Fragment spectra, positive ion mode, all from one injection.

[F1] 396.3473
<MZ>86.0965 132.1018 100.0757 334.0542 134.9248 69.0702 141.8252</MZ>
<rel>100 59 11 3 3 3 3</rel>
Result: Ion C24H46NO3+, likely [M+H]+ of C24H45NO3; structure open. Class: Carboxylic acids and derivatives. Retention time: 8.4 min.
Fragment ions: 86.0965 = C5H12N+; 100.0757 = C5H10NO+; 132.1018 = C6H14NO2+

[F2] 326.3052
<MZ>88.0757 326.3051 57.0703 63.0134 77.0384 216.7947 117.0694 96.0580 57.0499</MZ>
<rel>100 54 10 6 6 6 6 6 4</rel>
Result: The ion is C20H40NO2+. Retention time: 8.4 min.
Candidates, with the chance of each: 1-morpholin-4-ylhexadecan-1-one, CCCCCCCCCCCCCCCC(=O)N1CCOCC1 as [M+H]+: 0.16; N,N-bis(2-hydroxyethyl)hexadecanamide, CCCCCCCCCCCCCCCC(=O)N(CCO)CCO as [M+H-H2O]+: 0.06; 16-morpholin-4-ylhexadecan-2-one, CC(=O)CCCCCCCCCCCCCCN1CCOCC1 as [M+H]+: 0.03; something else: 0.75
Fragment ions: 57.0703 = C4H9+; 77.0384 = C6H5+; 88.0757 = C4H10NO+; 117.0694 = C9H9+; 326.3051 = C20H40NO2+ (precursor)

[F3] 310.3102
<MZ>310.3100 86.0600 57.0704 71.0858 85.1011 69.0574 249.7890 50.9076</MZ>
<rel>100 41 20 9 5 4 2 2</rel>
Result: The ion is C20H40NO+. Retention time: 8.5 min.
Fragment ions: 57.0704 = C4H9+; 71.0858 = C5H11+; 85.1011 = C6H13+; 86.0600 = C4H8NO+; 310.3100 = C20H40NO+ (precursor)

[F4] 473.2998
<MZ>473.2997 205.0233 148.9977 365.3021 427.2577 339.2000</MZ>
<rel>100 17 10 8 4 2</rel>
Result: Ion C23H47NaO6P+, likely [M+Na]+ of C23H47O6P; structure open. Retention time: 8.9 min.
Fragment ions: 148.9977 = C2H7NaO4P+; 205.0233 = C5H11NaO5P+; 365.3021 = C21H42NaO3+; 427.2577 = C21H41NaO5P+ loss of C2H6O; 473.2997 = C23H47NaO6P+ (precursor)

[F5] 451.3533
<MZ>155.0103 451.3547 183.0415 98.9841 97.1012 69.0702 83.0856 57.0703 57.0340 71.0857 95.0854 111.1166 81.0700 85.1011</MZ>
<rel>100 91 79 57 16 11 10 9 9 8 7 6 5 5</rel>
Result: The ion is C29H48NaO2+. Class: Steroids and steroid derivatives. This ion alone may not settle the call. Retention time: 8.9 min.
Fragment ions: 57.0340 = C3H5O+; 57.0703 = C4H9+; 69.0702 = C5H9+; 71.0857 = C5H11+; 81.0700 = C6H9+; 83.0856 = C6H11+; 85.1011 = C6H13+; 95.0854 = C7H11+; 97.1012 = C7H13+; 111.1166 = C8H15+; 183.0415 = C10H8NaO2+; 451.3547 = C29H48NaO2+ (precursor)

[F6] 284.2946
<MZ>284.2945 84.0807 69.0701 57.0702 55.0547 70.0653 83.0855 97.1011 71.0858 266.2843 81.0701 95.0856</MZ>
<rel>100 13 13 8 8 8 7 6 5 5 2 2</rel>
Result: Ion C18H38NO+, likely [M+H]+ of C18H37NO; structure open. Retention time: 9.1 min.
Candidates for C18H37NO [M+H]+, with the chance of each: N-octadecylidenehydroxylamine, CCCCCCCCCCCCCCCCCC=NO: 0.18; something else: 0.82
Fragment ions: 55.0547 = C4H7+; 57.0702 = C4H9+; 69.0701 = C5H9+; 70.0653 = C4H8N+; 71.0858 = C5H11+; 81.0701 = C6H9+; 83.0855 = C6H11+; 84.0807 = C5H10N+; 95.0856 = C7H11+; 97.1011 = C7H13+; 266.2843 = C18H36N+ loss of H2O; 284.2945 = C18H38NO+ (precursor)

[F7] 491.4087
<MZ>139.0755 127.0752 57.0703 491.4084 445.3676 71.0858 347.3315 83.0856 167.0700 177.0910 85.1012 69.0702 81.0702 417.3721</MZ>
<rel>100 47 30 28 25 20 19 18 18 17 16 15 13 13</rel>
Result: The ion is C31H55O4+. Retention time: 9.2 min.
Fragment ions: 57.0703 = C4H9+; 69.0702 = C5H9+; 71.0858 = C5H11+; 81.0702 = C6H9+; 83.0856 = C6H11+; 85.1012 = C6H13+; 127.0752 = C7H11O2+; 139.0755 = C8H11O2+; 167.0700 = C9H11O3+; 177.0910 = C11H13O2+; 347.3315 = C24H43O+; 417.3721 = C28H49O2+ loss of C3H6O2; 445.3676 = C29H49O3+ loss of C2H6O; 491.4084 = C31H55O4+ (precursor)

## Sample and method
Source given for the study: environmental samples
Instrument: Q Exactive
Study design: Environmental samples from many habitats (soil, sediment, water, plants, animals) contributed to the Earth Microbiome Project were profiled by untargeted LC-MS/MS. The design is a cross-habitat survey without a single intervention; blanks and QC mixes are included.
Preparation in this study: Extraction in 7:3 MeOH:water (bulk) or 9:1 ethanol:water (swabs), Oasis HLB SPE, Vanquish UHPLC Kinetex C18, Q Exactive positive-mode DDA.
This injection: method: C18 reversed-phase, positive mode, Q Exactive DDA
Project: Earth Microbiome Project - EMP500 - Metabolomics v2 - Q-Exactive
